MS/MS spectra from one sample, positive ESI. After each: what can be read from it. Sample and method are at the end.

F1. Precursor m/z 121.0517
strong (>30%): 40.0176 [C2H2N+ (loss of C3H3N3)] 67.0288 [C3H3N2+ (loss of C2H2N2)] 94.0399 [C4H4N3+ (loss of HCN)]
medium (5-30%): 52.0177 [C3H2N+ (loss of C2H3N3)]
weak (<5%): 43.0288 77.0131 121.0506 [C5H5N4+ precursor]
Assignment: Neutral formula C5H4N4 ([M+H]+); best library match Purine, SMILES n1cnc2[nH]cnc2c1. Class: Organoheterocyclic compounds / Imidazopyrimidines. RT = 646 s

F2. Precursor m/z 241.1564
strong (>30%): 58.0648 [C3H8N+] 84.0806 [C5H10N+]
medium (5-30%): 70.0648 [C4H8N+] 98.0972 [C6H12N+]
weak (<5%): 42.0338 [C2H4N+] 55.0541 81.0336
Assignment: Ion formula C12H21N2O3+; adduct and structure open. Likely class: Carboxylic acids and derivatives. (p = 1.00). RT = 647 s.
Chance of each structure: N,N-dimethyl-prolyl-proline, C[N+]1(C)CCCC1C(=O)N1CCCC1C(=O)O as [M]+: 30% | CN(C)CCC=CC(=O)N1CCCC1C(=O)O as [M+H]+ (in silico): 3% | other: 67%

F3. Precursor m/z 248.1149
strong (>30%): 170.0806 [C8H12NO3+ (loss of C2H6O3)] 188.0918 [C8H14NO4+ (loss of C2H4O2)]
medium (5-30%): 62.0600 [C2H8NO+] 72.0440 [C3H6NO+] 74.0598 [C3H8NO+] 85.0285 [C4H5O2+] 86.0595 [C4H8NO+] 87.0431 [C4H7O2+] 97.0279 [C5H5O2+] 104.0702 [C4H10NO2+] 140.0702 [C7H10NO2+] 142.0862 [C7H12NO2+] 152.0707 [C8H10NO2+ (loss of C2H8O4)] 248.1123 [C10H18NO6+ precursor]
Assignment: Ion formula C10H18NO6+; adduct and structure open. (p = 1.00). RT = 689 s

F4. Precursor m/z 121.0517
strong (>30%): 94.0401 [C4H4N3+ (loss of HCN)] 121.0509 [C5H5N4+ precursor]
medium (5-30%): 67.0290 [C3H3N2+ (loss of C2H2N2)]
weak (<5%): 40.0175 [C2H2N+ (loss of C3H3N3)] 43.0287 52.0177 [C3H2N+ (loss of C2H3N3)]
Assignment: [M+H]+, C5H4N4, c1ncc2nc[nH]c2n1, Purine [level 2]. Class: Imidazopyrimidines. RT = 676 s

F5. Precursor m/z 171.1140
strong (>30%): 125.1072 [C7H13N2+ (loss of CH2O2)]
medium (5-30%): 96.0685 108.0806 [C7H10N+ (loss of CH5NO2)] 125.0716 [C6H9N2O+ (loss of C2H6O)] 154.0859 [C8H12NO2+ (loss of NH3)] 171.1133 [C8H15N2O2+ precursor]
weak (<5%): 57.0572 84.0802 111.0911 126.0909
Assignment: Ion C8H15N2O2+, likely [M+H]+ of C8H14N2O2; structure open. Likely class: Carboxylic acids and derivatives. (p = 0.88). RT = 640 s

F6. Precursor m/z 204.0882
strong (>30%): 186.0761 [C8H12NO4+ (loss of H2O)]
medium (5-30%): 84.0443 [C4H6NO+] 85.0286 [C4H5O2+] 114.0546 [C5H8NO2+ (loss of C3H6O3)] 130.0498 [C5H8NO3+ (loss of C3H6O2)] 140.0704 [C7H10NO2+ (loss of CH2O2 + H2O)] 142.0499 [C6H8NO3+ (loss of C2H6O2)] 168.0654 [C8H10NO3+ (loss of 2 H2O)] 204.0869 [C8H14NO5+ precursor]
weak (<5%): 145.0498 156.0651 [C7H10NO3+ (loss of CH4O2)] 158.0813 [C7H12NO3+ (loss of CH2O2)]
Assignment: Level 3: related to the [M+H]+ ion of a known compound, CC(NC(CCC(N)=O)C(=O)O)C(O)O, with -H3N (-17.0265 Da). Ion formula C8H14NO5+. The scaffold is a hypothesis. RT = 685 s

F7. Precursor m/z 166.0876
strong (>30%): 77.0385 [C6H5+ phenyl] 103.0540 [C8H7+ (loss of CH5NO2)]
medium (5-30%): 51.0225 [C4H3+] 79.0536 [C6H7+ (*c1ccccc1)] 91.0536 [C7H7+ benzyl/tropylium] 93.0685 120.0806 [C8H10N+ phenylalanine immonium]
weak (<5%): 42.0336 [C2H4N+] 65.0382 [C5H5+] 102.0456 118.0645 [C8H8N+ (loss of CH4O2)]
Assignment: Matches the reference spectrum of Phenylalanine. Formula C9H11NO2, ion [M+H]+, structure NC(Cc1ccccc1)C(=O)O. Belongs to Organic acids and derivatives / Carboxylic acids and derivatives. RT = 664 s

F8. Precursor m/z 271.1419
strong (>30%): 70.0649 [C4H8N+] 166.0975 [C8H12N3O+] 229.1297 [C9H17N4O3+ (loss of C2H2O)]
medium (5-30%): 44.0492 [C2H6N+] 112.0752 [C6H10NO+] 114.0657 [C4H8N3O+] 116.0706 [C5H10NO2+] 138.1021 [C7H12N3+] 158.0821 168.1134 [C8H14N3O+] 184.1071 [C8H14N3O2+ (loss of C3H5NO2)] 212.1029 [C9H14N3O3+ (loss of C2H5NO)] 253.1290 [C11H17N4O3+ (loss of H2O)] 271.1403 [C11H19N4O4+ precursor]
Assignment: Ion C11H19N4O4+, likely [M+H]+ of C11H18N4O4; structure open. Likely class: Carboxylic acids and derivatives. (p = 0.99). RT = 677 s.
Chance of each structure for C11H18N4O4 [M+H]+: CC(=O)NC(CCCN=C1NC(=O)C(C)N1)C(=O)O (in silico): 20% | other: 80%

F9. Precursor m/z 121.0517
strong (>30%): 40.0177 [C2H2N+ (loss of C3H3N3)] 67.0290 [C3H3N2+ (loss of C2H2N2)]
medium (5-30%): 52.0178 [C3H2N+ (loss of C2H3N3)] 94.0400 [C4H4N3+ (loss of HCN)]
weak (<5%): 43.0283 77.0133 121.0508 [C5H5N4+ precursor]
Assignment: Putatively Purine (C5H4N4, [M+H]+): c1ncc2nc[nH]c2n1. Compound class: Organoheterocyclic compounds > Imidazopyrimidines. RT = 680 s

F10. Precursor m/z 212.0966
strong (>30%): 41.0381 [C3H5+] 58.0649 [C3H8N+]
medium (5-30%): 44.0493 [C2H6N+] 45.0331 [C2H5O+] 46.0648 [C2H8N+] 59.0488 [C3H7O+] 70.0652 [C4H8N+] 72.0806 [C4H10N+] 88.0756 [C4H10NO+]
weak (<5%): 42.0335 57.0568 86.0963 90.0913 123.0108
Assignment: Ion formula C7H18NO4S+; adduct and structure open. Likely class: Organic sulfonic acids and derivatives. (p = 0.98). RT = 693 s

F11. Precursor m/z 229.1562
strong (>30%): 70.0649 [C4H8N+]
medium (5-30%): 55.0175 [C3H3O+] 58.0650 [C3H8N+] 60.0803 [C3H10N+] 96.0804 [C6H10N+] 142.0862 [C7H12NO2+ (loss of C4H9NO)]
weak (<5%): 59.0729 68.0491 [C4H6N+] 111.0745 114.0555
Assignment: Ion formula C11H21N2O3+; adduct and structure open. Likely class: Carboxylic acids and derivatives. (p = 0.99). RT = 691 s.
Chance of each structure for C11H20N2O3 [M]+: Tmap, CC(C(=O)N1CCCC1C(=O)[O-])[N+](C)(C)C: 30% | other: 70%

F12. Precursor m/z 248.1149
strong (>30%): 248.1128 [C10H18NO6+ precursor]
medium (5-30%): 104.0710 [C4H10NO2+] 170.0807 [C8H12NO3+ (loss of C2H6O3)] 188.0910 [C8H14NO4+ (loss of C2H4O2)] 212.0914 [C10H14NO4+ (loss of 2 H2O)] 230.1027 [C10H16NO5+ (loss of H2O)]
weak (<5%): 74.0594 [C3H8NO+] 87.0439 [C4H7O2+] 116.0700 [C5H10NO2+] 128.0701 [C6H10NO2+] 144.0657 [C6H10NO3+] 152.0692 200.0925 [C9H14NO4+ (loss of CH4O2)] 206.1010
Assignment: Ion formula C10H18NO6+; adduct and structure open. (p = 1.00). RT = 689 s

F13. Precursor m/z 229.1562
strong (>30%): 70.0652 [C4H8N+]
medium (5-30%): 55.0178 [C3H3O+] 58.0649 [C3H8N+] 60.0807 [C3H10N+] 96.0808 [C6H10N+] 114.0546 [C5H8NO2+] 142.0861 [C7H12NO2+ (loss of C4H9NO)]
weak (<5%): 43.0538 59.0726 68.0495 [C4H6N+] 86.0599 114.0916
Assignment: Ion formula C11H21N2O3+; adduct and structure open. Likely class: Carboxylic acids and derivatives. (p = 0.99). RT = 656 s.
Chance of each structure for C11H20N2O3 [M]+: Tmap, CC(C(=O)N1CCCC1C(=O)[O-])[N+](C)(C)C: 30% | other: 70%

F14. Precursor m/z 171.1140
strong (>30%): 171.1127 [C8H15N2O2+ precursor]
medium (5-30%): 125.1077 [C7H13N2+ (loss of CH2O2)]
weak (<5%): 56.0497 59.0570 74.0600 96.0687 108.0801 114.0910 [C6H12NO+ (loss of C2H3NO)] 125.0720 126.0917 [C7H12NO+ (loss of CH3NO)] 142.0866 [C7H12NO2+ (loss of CH3N)] 143.1170 [C7H15N2O+ (loss of CO)] 153.1018 [C8H13N2O+ (loss of H2O)] 154.0862 [C8H12NO2+ (loss of NH3)]
Assignment: Ion formula C8H15N2O2+; adduct and structure open. Likely class: Carboxylic acids and derivatives. (p = 1.00). RT = 640 s.
Chance of each structure for C8H14N2O2 [M+H]+: O=C(O)C1CC2CCCNC2N1: 8% | O=C(O)C1CN2CCCC2CN1: 3% | other: 89%

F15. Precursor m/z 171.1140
strong (>30%): 171.1126 [C8H15N2O2+ precursor]
medium (5-30%): 125.1071 [C7H13N2+ (loss of CH2O2)]
weak (<5%): 72.0813 96.0666 108.0822 114.0908 [C6H12NO+ (loss of C2H3NO)] 125.0710 [C6H9N2O+ (loss of C2H6O)] 126.0918 [C7H12NO+ (loss of CH3NO)] 142.0857 [C7H12NO2+ (loss of CH3N)] 143.1177 [C7H15N2O+ (loss of CO)] 153.0673 153.1016 [C8H13N2O+ (loss of H2O)] 154.0870 [C8H12NO2+ (loss of NH3)]
Assignment: Ion formula C8H15N2O2+; adduct and structure open. Likely class: Carboxylic acids and derivatives. (p = 1.00). RT = 642 s.
Chance of each structure for C8H14N2O2 [M+H]+: O=C(O)C1CC2CCCNC2N1: 8% | O=C(O)C1CN2CCCC2CN1: 3% | other: 89%

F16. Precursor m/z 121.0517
strong (>30%): 40.0179 [C2H2N+ (loss of C3H3N3)] 67.0289 [C3H3N2+ (loss of C2H2N2)]
medium (5-30%): 52.0179 [C3H2N+ (loss of C2H3N3)] 94.0401 [C4H4N3+ (loss of HCN)]
weak (<5%): 43.0286 77.0138 121.0496 [C5H5N4+ precursor]
Assignment: Level 2: Purine | C5H4N4 | [M+H]+ | c1ncc2nc[nH]c2n1. Belongs to Organoheterocyclic compounds > Imidazopyrimidines. RT = 676 s

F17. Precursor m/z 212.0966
strong (>30%): 90.0911 [C4H12NO+] 123.0108 [C3H7O3S+ (loss of C4H11NO)] 212.0954 [C7H18NO4S+ precursor]
medium (5-30%): 41.0381 [C3H5+] 46.0649 [C2H8N+] 58.0648 [C3H8N+] 59.0491 [C3H7O+] 72.0806 [C4H10N+] 168.0687 [C5H14NO3S+ (loss of C2H4O)]
weak (<5%): 45.0332 [C2H5O+] 86.0959 [C5H12N+] 88.0756 [C4H10NO+] 96.0441 166.0537
Assignment: Ion formula C7H18NO4S+; adduct and structure open. Likely class: Organic sulfonic acids and derivatives. (p = 1.00). RT = 693 s

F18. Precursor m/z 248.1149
strong (>30%): 74.0598 [C3H8NO+] 170.0812 [C8H12NO3+ (loss of C2H6O3)] 188.0919 [C8H14NO4+ (loss of C2H4O2)]
medium (5-30%): 62.0602 [C2H8NO+] 72.0439 [C3H6NO+] 85.0275 [C4H5O2+] 86.0595 [C4H8NO+] 87.0437 [C4H7O2+] 104.0704 [C4H10NO2+] 152.0707 [C8H10NO2+ (loss of C2H8O4)] 206.1028 [C8H16NO5+ (loss of C2H2O)] 212.0931 230.1025 [C10H16NO5+ (loss of H2O)] 248.1136 [C10H18NO6+ precursor]
Assignment: Ion formula C10H18NO6+; adduct and structure open. (p = 1.00). RT = 687 s

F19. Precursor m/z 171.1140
strong (>30%): 42.0338 [C2H4N+] 57.0571 68.0496 [C4H6N+] 95.0604 [C5H7N2+ (loss of C3H8O2)] 108.0811 [C7H10N+ (loss of CH5NO2)]
medium (5-30%): 41.0377 [C3H5+] 55.0536 [C4H7+] 58.0646 [C3H8N+] 80.0496 [C5H6N+ (loss of C3H9NO2)] 84.0807 [C5H10N+ (loss of C3H5NO2)] 96.0672 109.0758 [C6H9N2+ (loss of C2H6O2)] 110.0837 125.1078 [C7H13N2+ (loss of CH2O2)]
Assignment: Ion formula C8H15N2O2+; adduct and structure open. (p = 0.99). RT = 641 s

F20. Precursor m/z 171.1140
strong (>30%): 125.1070 [C7H13N2+ (loss of CH2O2)]
medium (5-30%): 84.0801 [C5H10N+ (loss of C3H5NO2)] 96.0687 108.0802 [C7H10N+ (loss of CH5NO2)] 154.0874 171.1133 [C8H15N2O2+ precursor]
weak (<5%): 57.0571 97.0753 125.0705 153.1034
Assignment: Ion C8H15N2O2+, likely [M+H]+ of C8H14N2O2; structure open. Likely class: Carboxylic acids and derivatives. (p = 0.89). RT = 642 s

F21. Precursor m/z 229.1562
strong (>30%): 70.0649 [C4H8N+]
medium (5-30%): 58.0648 [C3H8N+] 60.0805 [C3H10N+] 68.0495 [C4H6N+] 96.0803 [C6H10N+] 142.0861 [C7H12NO2+ (loss of C4H9NO)]
weak (<5%): 43.0536 44.0481 55.0174 59.0726 114.0547
Assignment: Ion formula C11H21N2O3+; adduct and structure open. Likely class: Carboxylic acids and derivatives. (p = 0.99). RT = 694 s.
Chance of each structure for C11H20N2O3 [M]+: Tmap, CC(C(=O)N1CCCC1C(=O)[O-])[N+](C)(C)C: 30% | other: 70%

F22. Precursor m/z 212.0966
strong (>30%): 90.0910 [C4H12NO+] 123.0109 [C3H7O3S+ (loss of C4H11NO)] 212.0950 [C7H18NO4S+ precursor]
medium (5-30%): 41.0381 [C3H5+] 46.0648 [C2H8N+] 58.0648 [C3H8N+] 59.0489 [C3H7O+] 72.0805 [C4H10N+] 168.0690 [C5H14NO3S+ (loss of C2H4O)]
weak (<5%): 45.0326 [C2H5O+] 88.0756 [C4H10NO+] 109.0750 166.0527 184.0968
Assignment: Ion formula C7H18NO4S+; adduct and structure open. Likely class: Organic sulfonic acids and derivatives. (p = 1.00). RT = 659 s.
Chance of each structure for C7H17NO4S [M+H]+: C[N+](C)(CCO)CCCS(=O)(=O)[O-]: 30% | other: 70%

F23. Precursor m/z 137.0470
strong (>30%): 55.0291 [C2H3N2+ (loss of C3H2N2O)] 65.0130 [C3HN2+ (loss of C2H4N2O)]
medium (5-30%): 40.0171 67.0287 [C3H3N2+ (loss of C2H2N2O)] 82.0397 [C3H4N3+ (loss of C2HNO)] 92.0241 [C4H2N3+ (loss of CH3NO)] 94.0386 110.0346 [C4H4N3O+ (loss of HCN)] 119.0363
weak (<5%): 40.0293 50.0154 56.0127 [C2H2NO+ (loss of C3H3N3)] 64.0303 107.0586
Assignment: C5H4N4O, seen as [M+H]+. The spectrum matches Hypoxanthine, Oc1ncnc2[nH]cnc12 (MSI level 2). Class: Imidazopyrimidines. RT = 671 s

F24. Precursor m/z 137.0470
strong (>30%): 55.0289 [C2H3N2+ (loss of C3H2N2O)] 65.0134 [C3HN2+ (loss of C2H4N2O)]
medium (5-30%): 40.0180 [C2H2N+ (loss of C3H3N3O)] 65.0384 67.0284 [C3H3N2+ (loss of C2H2N2O)] 82.0401 [C3H4N3+ (loss of C2HNO)] 92.0236 [C4H2N3+ (loss of CH3NO)] 94.0388 110.0337 119.0352 [C5H3N4+ (loss of H2O)]
weak (<5%): 56.0120 66.0456 95.0594 120.0181
Assignment: C5H4N4O, seen as [M+H]+. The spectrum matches Hypoxanthine, Oc1ncnc2[nH]cnc12 (MSI level 2). Compound class: Imidazopyrimidines. RT = 666 s

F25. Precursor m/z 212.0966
strong (>30%): 90.0911 [C4H12NO+] 123.0107 [C3H7O3S+ (loss of C4H11NO)] 212.0953 [C7H18NO4S+ precursor]
medium (5-30%): 41.0381 [C3H5+] 46.0650 [C2H8N+] 58.0648 [C3H8N+] 59.0488 [C3H7O+] 72.0804 [C4H10N+] 168.0689 [C5H14NO3S+ (loss of C2H4O)]
weak (<5%): 45.0332 [C2H5O+] 70.0653 88.0754 [C4H10NO+] 109.0758 184.0976
Assignment: Ion formula C7H18NO4S+; adduct and structure open. Likely class: Organic sulfonic acids and derivatives. (p = 1.00). RT = 662 s.
Chance of each structure for C7H17NO4S [M+H]+: C[N+](C)(CCO)CCCS(=O)(=O)[O-]: 30% | other: 70%

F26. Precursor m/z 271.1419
strong (>30%): 271.1402 [C11H19N4O4+ precursor]
medium (5-30%): 166.0972 [C8H12N3O+] 229.1295 [C9H17N4O3+ (loss of C2H2O)] 253.1293 [C11H17N4O3+ (loss of H2O)]
weak (<5%): 70.0648 [C4H8N+] 112.0752 [C6H10NO+] 114.0659 [C4H8N3O+] 116.0699 [C5H10NO2+] 139.0857 [C7H11N2O+] 140.0705 [C7H10NO2+] 158.0807 [C7H12NO3+] 168.1131 [C8H14N3O+] 211.1169 225.1346 [C10H17N4O2+ (loss of CH2O2)]
Assignment: Ion C11H19N4O4+, likely [M+H]+ of C11H18N4O4; structure open. Likely class: Carboxylic acids and derivatives. (p = 0.95). RT = 677 s.
Chance of each structure for C11H18N4O4 [M+H]+: CC(=O)NC(CCCN=C1NC(=O)C(C)N1)C(=O)O (in silico): 20% | other: 80%

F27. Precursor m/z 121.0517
strong (>30%): 40.0177 [C2H2N+ (loss of C3H3N3)] 67.0288 [C3H3N2+ (loss of C2H2N2)] 94.0397 [C4H4N3+ (loss of HCN)]
medium (5-30%): 52.0179 [C3H2N+ (loss of C2H3N3)]
weak (<5%): 43.0281 77.0131 121.0508 [C5H5N4+ precursor]
Assignment: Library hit: Purine; C5H4N4; [M+H]+; c1ncc2nc[nH]c2n1. Belongs to Imidazopyrimidines. RT = 649 s

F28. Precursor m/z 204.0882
strong (>30%): 84.0444 [C4H6NO+] 114.0547 [C5H8NO2+ (loss of C3H6O3)]
medium (5-30%): 57.0332 [C3H5O+] 68.0497 [C4H6N+] 85.0285 [C4H5O2+] 94.0650 [C6H8N+] 112.0759 [C6H10NO+ (loss of C2H4O4)] 130.0501 [C5H8NO3+ (loss of C3H6O2)] 140.0704 [C7H10NO2+ (loss of CH2O2 + H2O)] 142.0497 [C6H8NO3+ (loss of C2H6O2)] 168.0661 [C8H10NO3+ (loss of 2 H2O)] 186.0764 [C8H12NO4+ (loss of H2O)]
weak (<5%): 96.0447 [C5H6NO+] 98.0600
Assignment: Ion C8H14NO5+, likely [M+H]+ of C8H13NO5; structure open. Likely class: Carboxylic acids and derivatives. (p = 0.96). RT = 686 s.
Chance of each structure for C8H13NO5 [M+H]+: 1-(2,3-dihydroxypropyl)-5-oxopyrrolidine-2-carboxylic acid, O=C(O)C1CCC(=O)N1CC(O)CO: 32% | 3-hydroxy-2-(4-hydroxy-2-oxopyrrolidin-1-yl)butanoic acid, CC(O)C(C(=O)O)N1CC(O)CC1=O: 4% | O=C(O)CN1C(=O)CCC1C(O)CO (in silico): 3% | other: 61%

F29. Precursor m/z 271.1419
strong (>30%): 70.0649 [C4H8N+]
medium (5-30%): 43.0175 [C2H3O+] 44.0492 [C2H6N+] 71.0482 [C4H7O+] 74.0231 [C2H4NO2+] 166.0963 [C8H12N3O+]
weak (<5%): 55.0537 72.0433 72.0798 [C4H10N+] 88.0760 97.0747 112.0802 114.0662 [C4H8N3O+] 116.0695
Assignment: Ion C11H19N4O4+, likely [M+H]+ of C11H18N4O4; structure open. Likely class: Carboxylic acids and derivatives. (p = 0.97). RT = 673 s.
Chance of each structure for C11H18N4O4 [M+H]+: CC(=O)NC(CCCN=C1NC(=O)C(C)N1)C(=O)O (in silico): 22% | other: 78%

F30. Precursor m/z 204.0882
strong (>30%): 41.0384 [C3H5+] 56.0493 [C3H6N+] 68.0492 [C4H6N+] 84.0445 [C4H6NO+]
medium (5-30%): 42.0332 [C2H4N+] 54.0339 [C3H4N+] 57.0335 [C3H5O+] 67.0535 [C5H7+] 70.0648 [C4H8N+] 84.0813 [C5H10N+] 85.0277 [C4H5O2+] 94.0652 [C6H8N+] 112.0751 [C6H10NO+ (loss of C2H4O4)] 114.0552 [C5H8NO2+ (loss of C3H6O3)]
Assignment: Ion C8H14NO5+, likely [M+H]+ of C8H13NO5; structure open. (p = 0.92). RT = 684 s.
Chance of each structure for C8H13NO5 [M+H]+: 1-(2,3-dihydroxypropyl)-5-oxopyrrolidine-2-carboxylic acid, O=C(O)C1CCC(=O)N1CC(O)CO: 8% | 2-(oxiran-2-ylmethylamino)pentanedioic acid, O=C(O)CCC(NCC1CO1)C(=O)O: 4% | other: 88%

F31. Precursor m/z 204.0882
strong (>30%): 84.0441 [C4H6NO+] 114.0549 [C5H8NO2+ (loss of C3H6O3)]
medium (5-30%): 57.0338 [C3H5O+] 68.0497 [C4H6N+] 85.0286 [C4H5O2+] 94.0648 112.0756 [C6H10NO+ (loss of C2H4O4)] 130.0499 [C5H8NO3+ (loss of C3H6O2)] 140.0706 [C7H10NO2+ (loss of CH2O2 + H2O)] 142.0494 [C6H8NO3+ (loss of C2H6O2)] 186.0759 [C8H12NO4+ (loss of H2O)]
weak (<5%): 96.0432 122.0596 [C7H8NO+ (loss of CH6O4)] 168.0656 [C8H10NO3+ (loss of 2 H2O)]
Assignment: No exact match. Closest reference: Glucosamine, NC1C(O)OC(CO)C(O)C1O ([M+H-H2O]+ 162.0761), shifted by +42.0106 (+C2H2O). Ion formula C8H14NO5+. Treat the relationship as a lead only. RT = 684 s

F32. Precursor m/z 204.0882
strong (>30%): 186.0760 [C8H12NO4+ (loss of H2O)]
medium (5-30%): 84.0439 [C4H6NO+] 85.0282 [C4H5O2+] 114.0542 [C5H8NO2+ (loss of C3H6O3)] 130.0495 [C5H8NO3+ (loss of C3H6O2)] 140.0700 [C7H10NO2+ (loss of CH2O2 + H2O)] 142.0498 [C6H8NO3+ (loss of C2H6O2)] 168.0660 [C8H10NO3+ (loss of 2 H2O)] 204.0862 [C8H14NO5+ precursor]
weak (<5%): 60.0802 145.0498 156.0660 158.0811
Assignment: Ion formula C8H14NO5+; adduct and structure open. Likely class: Carboxylic acids and derivatives. (p = 1.00). RT = 683 s

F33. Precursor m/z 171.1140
strong (>30%): 42.0334 [C2H4N+] 57.0569 95.0598 [C5H7N2+ (loss of C3H8O2)]
medium (5-30%): 41.0381 [C3H5+] 55.0541 [C4H7+] 56.0499 [C3H6N+] 58.0646 [C3H8N+] 68.0496 [C4H6N+] 93.0580 [C6H7N+•] 96.0668 97.0752 [C5H9N2+ (loss of C3H6O2)] 108.0814 [C7H10N+ (loss of CH5NO2)] 111.0914 [C6H11N2+ (loss of C2H4O2)] 125.1066 [C7H13N2+ (loss of CH2O2)]
Assignment: Ion C8H15N2O2+, likely [M+H]+ of C8H14N2O2; structure open. (p = 0.95). RT = 643 s

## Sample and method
Sample origin: Mus musculus
Instrument: Agilent 6545 series quadrupole
Preparation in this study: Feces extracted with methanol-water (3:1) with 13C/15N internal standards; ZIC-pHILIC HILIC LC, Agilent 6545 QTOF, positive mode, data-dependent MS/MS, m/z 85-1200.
This injection: material: feces; time: day 14; mouse group: C; strain: C57BL/6
Data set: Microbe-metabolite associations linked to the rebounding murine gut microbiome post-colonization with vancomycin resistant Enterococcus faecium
